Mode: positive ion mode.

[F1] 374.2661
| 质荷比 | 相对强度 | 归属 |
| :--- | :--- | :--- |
| 374.2658 | 1000 | C18H36N3O5+ precursor |
| 84.0809 | 674 | C5H10N+ |
| 130.0868 | 344 | C6H12NO2+ |
| 129.1025 | 326 | C6H13N2O+ |
| 147.1133 | 233 | C6H15N2O2+ |
| 116.0710 | 110 |  |
| 120.0813 | 106 |  |
| 153.1279 | 94 | C10H17O+ |
| 204.1347 | 80 | C8H18N3O3+ (C10H18O2 lost) |
| 182.1541 | 61 |  |
| 101.1078 | 34 | C5H13N2+ |
| 86.0960 | 33 |  |
| 261.1600 | 32 |  |
| 70.0648 | 32 |  |
| 85.0842 | 31 |  |
| 135.1176 | 30 | C10H15+ |
| 233.1664 | 28 |  |
| 131.0906 | 26 |  |
| 186.1247 | 22 | C8H16N3O2+ (C10H20O3 lost) |
| 187.1081 | 22 | C8H15N2O3+ (C10H21NO2 lost) |
| 141.1029 | 22 | C7H13N2O+ |
Interpretation: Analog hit: 3-hydroxydecanoyl lysine | CCCCCCCC(O)CC(=O)NC(CCCCN)C(=O)O | [M+H]+ | delta +57.0215 | +C2H3NO. (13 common, 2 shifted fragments) That gives C18H35N3O5 ([M+H]+). The formula is firmer than the structure. Elutes at 5.9 min.

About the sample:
Species: Burkholderia thailandensis
Acquired on: impact II
Preparation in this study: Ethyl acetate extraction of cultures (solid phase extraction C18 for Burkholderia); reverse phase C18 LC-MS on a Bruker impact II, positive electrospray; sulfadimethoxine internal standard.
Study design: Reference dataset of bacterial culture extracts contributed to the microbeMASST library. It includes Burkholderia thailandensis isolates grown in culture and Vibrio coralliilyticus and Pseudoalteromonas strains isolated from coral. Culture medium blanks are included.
Material: bacterial culture extract
Repository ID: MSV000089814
